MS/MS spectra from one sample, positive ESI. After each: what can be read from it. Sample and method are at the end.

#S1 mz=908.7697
strong (>30%): 908.7678 [precursor]
medium (5-30%): 563.5018 [C36H67O4+] 589.5173 [C38H69O4+] 891.7402 [C58H99O6+ (loss of NH3)] 609.4861 [C40H65O4+] 623.5008 [C41H67O4+] 649.5167 [C43H69O4+]
weak (<5%): 339.2885 [C21H39O3+] 575.5020 [C37H67O4+] 603.5327 [C39H71O4+] 611.5005 [C40H67O4+] 621.4854 [C41H65O4+] 635.5001 [C42H67O4+] 311.2358 [C22H31O+] 901.7231 285.2201 [C20H29O+] 637.5164 [C42H69O4+] 267.2096 [C20H27+] 905.8358 587.5011 251.2354 201.1626 561.4851 293.2250 325.2722 313.2727 265.2509 873.7310
Annotation: Lipid: TG 55:7 (C58H98O6, [M+NH4]+). Eluted at 10.1 min.

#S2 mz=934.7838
strong (>30%): 934.7835 [precursor] 589.5173 [C38H69O4+]
medium (5-30%): 649.5170 [C43H69O4+] 917.7560 [C60H101O6+ (loss of NH3)] 339.2886 [C21H39O3+] 635.5013 [C42H67O4+]
weak (<5%): 647.5002 [C43H67O4+] 637.5167 [C42H69O4+] 311.2360 [C22H31O+] 601.5168 [C39H69O4+] 293.2257 615.5333 251.2358 916.8458 575.5016 606.6170 603.5338 931.7717 623.5014 385.2729
Annotation: Level 3: TG 57:8 | C60H100O6 | [M+NH4]+. Sum composition; the individual chains are not resolved. Eluted at 10.2 min.

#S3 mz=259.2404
strong (>30%): 259.2411 [precursor]
medium (5-30%): 147.1163 [C11H15+ (loss of C8H16)] 133.1019 [C10H13+ (loss of C9H18)] 161.1307 119.0862 [C9H11+ (loss of C10H20)] 203.1783 [C15H23+ (loss of C4H8)] 175.1479 [C13H19+ (loss of C6H12)] 105.0714 189.1639 [C14H21+ (loss of C5H10)] 121.1023
weak (<5%): 149.1327 [C11H17+ (loss of C8H14)] 177.1600 145.1030 107.0855 [C8H11+ (loss of C11H20)] 95.0864 [C7H11+ (loss of C12H20)] 81.0703 [C6H9+ (loss of C13H22)] 93.0710 98.9749 217.1922 163.1430 109.1012 [C8H13+ (loss of C11H18)] 165.1658 135.1158 [C10H15+ (loss of C9H16)] 91.0571 131.0836 231.2091 [C17H27+ (loss of C2H4)] 67.0566 117.0686
Annotation: The ion is C19H31+. Estimated probability 0.95. Eluted at 10.5 min.

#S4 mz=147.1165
strong (>30%): 147.1157 [precursor] 119.0853 [C9H11+ (loss of C2H4)]
medium (5-30%): 105.0703 [C8H9+ (loss of C3H6)] 91.0550 [C7H7+ (loss of C4H8)] 117.0705 [C9H9+ (loss of C2H6)] 115.0542 145.1006 79.0550 [C6H7+ (loss of C5H8)]
weak (<5%): 77.0389 [C6H5+ (loss of C5H10)] 65.0401 103.0547 [C8H7+ (loss of C3H8)] 69.0721 128.0617 132.0884 130.0797 67.0553 81.0696 [C6H9+ (loss of C5H6)] 93.0705 [C7H9+ (loss of C4H6)] 53.0416 129.0691 51.0257 55.0594 131.0842 78.0467
Annotation: The ion is C11H15+. Estimated probability 1.00. Eluted at 10.7 min.

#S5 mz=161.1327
strong (>30%): 161.1321 [precursor] 119.0852 [C9H11+ (loss of C3H6)]
medium (5-30%): 105.0697 [C8H9+ (loss of C4H8)] 133.1000 91.0545 [C7H7+ (loss of C5H10)] 81.0711 79.0554 117.0691 [C9H9+ (loss of C3H8)] 93.0699 [C7H9+ (loss of C5H8)]
weak (<5%): 115.0544 67.0557 131.0846 [C10H11+ (loss of C2H6)] 77.0398 95.0863 [C7H11+ (loss of C5H6)] 107.0842 65.0412 103.0545 [C8H7+ (loss of C4H10)] 120.0921 55.0599 104.0621 69.0725 118.0783 53.0422 146.1039 159.1156
Annotation: The ion is C12H17+. Estimated probability 0.99. Eluted at 10.7 min.

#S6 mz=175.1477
strong (>30%): 175.1475 [precursor] 119.0852 [C9H11+ (loss of C4H8)]
medium (5-30%): 133.1009 [C10H13+ (loss of C3H6)] 105.0697 [C8H9+ (loss of C5H10)] 91.0553 147.1161 [C11H15+ (loss of C2H4)] 81.0709 [C6H9+ (loss of C7H10)] 131.0858 [C10H11+ (loss of C3H8)] 79.0551 [C6H7+ (loss of C7H12)] 95.0858 [C7H11+ (loss of C6H8)]
weak (<5%): 117.0711 77.0387 [C6H5+ (loss of C7H14)] 93.0702 [C7H9+ (loss of C6H10)] 67.0565 145.0990 115.0541 55.0595 107.0858 [C8H11+ (loss of C5H8)] 53.0410 103.0548 [C8H7+ (loss of C5H12)] 104.0621 121.1025 65.0394 129.0722 130.0783 160.1269 69.0714 128.0611
Annotation: The ion is C13H19+. Estimated probability 1.00. Eluted at 10.7 min.

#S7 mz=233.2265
strong (>30%): 233.2248 [precursor]
medium (5-30%): 149.1322 [C11H17+ (loss of C6H12)] 121.1008 [C9H13+ (loss of C8H16)] 135.1160 [C10H15+ (loss of C7H14)] 81.0712 177.1634 [C13H21+ (loss of C4H8)] 93.0699 [C7H9+ (loss of C10H20)] 107.0856 [C8H11+ (loss of C9H18)] 95.0858 [C7H11+ (loss of C10H18)] 163.1481 [C12H19+ (loss of C5H10)] 79.0553 69.0715
weak (<5%): 67.0562 91.0547 [C7H7+ (loss of C10H22)] 77.0412 55.0562 123.1156 137.1318 [C10H17+ (loss of C7H12)] 105.0695 [C8H9+ (loss of C9H20)] 191.1711 83.0854 [C6H11+ (loss of C11H18)] 55.0657 109.1019 [C8H13+ (loss of C9H16)] 117.0695 205.1958 [C15H25+ (loss of C2H4)] 98.9756 172.9884 190.1606
Annotation: The ion is C17H29+. Estimated probability 1.00. Eluted at 10.7 min.
Chance of each structure for C17H30O [M+H-H2O]+: heptadeca-7,9,12-trien-6-ol, CCCCC=CCC=CC=CC(O)CCCCC: 0.11 | C=CCCCCCC(O)C=CC=CCCCCC (in silico): 0.04 | not listed: 0.85

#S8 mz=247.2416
strong (>30%): 247.2413 [precursor] 135.1163 [C10H15+ (loss of C8H16)]
medium (5-30%): 163.1469 93.0700 [C7H9+ (loss of C11H22)] 149.1308 169.9655 121.1011 [C9H13+ (loss of C9H18)] 95.0862 [C7H11+ (loss of C11H20)] 107.0857 [C8H11+ (loss of C10H20)] 127.9556 186.9915 81.0708 [C6H9+ (loss of C12H22)] 79.0559 109.1017 [C8H13+ (loss of C10H18)]
weak (<5%): 191.1785 [C14H23+ (loss of C4H8)] 187.9765 67.0559 177.1633 [C13H21+ (loss of C5H10)] 55.0564 133.1003 [C10H13+ (loss of C8H18)] 71.0898 165.1630 [C12H21+ (loss of C6H10)] 123.1151 151.1455 83.0874 105.0729 91.0548 [C7H7+ (loss of C11H24)] 57.0721
Annotation: The ion is C18H31+. Estimated probability 1.00. Eluted at 10.7 min.

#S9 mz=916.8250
strong (>30%): 916.8294 [precursor]
medium (5-30%): 617.5481 [C40H73O4+] 603.5331 [C39H71O4+] 898.8930 634.6463 [C42H84NO2+] 619.5643 [C40H75O4+]
weak (<5%): 643.5621 [C42H75O4+] 575.5012 [C37H67O4+] 612.8848 615.5308 [C40H71O4+] 652.6553 601.5160 [C39H69O4+] 899.8026 [C58H107O6+ (loss of NH3)] 605.5514 [C39H73O4+] 614.6195 [C42H80NO+] 645.5789 [C42H77O4+] 264.2672 [C18H34N+] 613.8907 632.6337 [C42H82NO2+] 589.5182 [C38H69O4+] 577.5144 579.5304 629.5470 913.8661 631.5594 659.5943 284.2932 591.5346
Annotation: The ion is C58H110NO6+. Estimated probability 1.00. Eluted at 10.8 min.

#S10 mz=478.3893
strong (>30%): 88.1126 [C5H14N+]
medium (5-30%): 478.3868 [precursor] 337.2747 [C21H37O3+ (loss of C8H15NO)]
weak (<5%): 88.0744
Annotation: The ion is C29H52NO4+. Class: Steroids and steroid derivatives. Estimated probability 0.91. Eluted at 10.8 min.

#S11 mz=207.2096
strong (>30%): 207.2093 [precursor] 95.0863 [C7H11+ (loss of C8H16)] 109.1013 [C8H13+ (loss of C7H14)] 123.1165 [C9H15+ (loss of C6H12)] 67.0559
medium (5-30%): 81.0701 [C6H9+ (loss of C9H18)] 165.9647 137.1327 [C10H17+ (loss of C5H10)] 151.1483 [C11H19+ (loss of C4H8)] 55.0555 121.9764 152.9428
weak (<5%): 79.0543 [C6H7+ (loss of C9H20)] 80.9458 91.0570 69.0709 69.0776 134.0961 73.0648 57.0750
Annotation: The ion is C15H27+. Estimated probability 1.00. Eluted at 10.9 min.

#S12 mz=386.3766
strong (>30%): 369.3506 [C27H45+ (loss of NH3)]
medium (5-30%): 386.3776 [precursor] 147.1159 [C11H15+] 161.1321 [C12H17+] 135.1164 [C10H15+] 175.1470 [C13H19+]
weak (<5%): 215.1793 [C16H23+ (loss of C11H25N)] 133.0998 119.0847 145.1020 149.1310 243.2102 257.2249 201.1629 287.2741 109.1005 259.2429 217.1925 233.2245 123.1149
Annotation: The ion is C27H48N+. Class: Steroids and steroid derivatives. Estimated probability 1.00. Eluted at 11.0 min.

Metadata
Organism or sample type: Homo sapiens
Preparation in this study: Serum lipid extraction.
Run details: clinical group: benign multiple sclerosis; method: LC-QTOF positive mode; material: serum
Title: Metabolomics Workbench ST000688 - GNPS - Biomarkers for different types of Multiple Scelerosis (MS) (BMS vs SPMS lipidomics)
Tags: Metabolomics Workbench, ST000688, MS analysis
Accession: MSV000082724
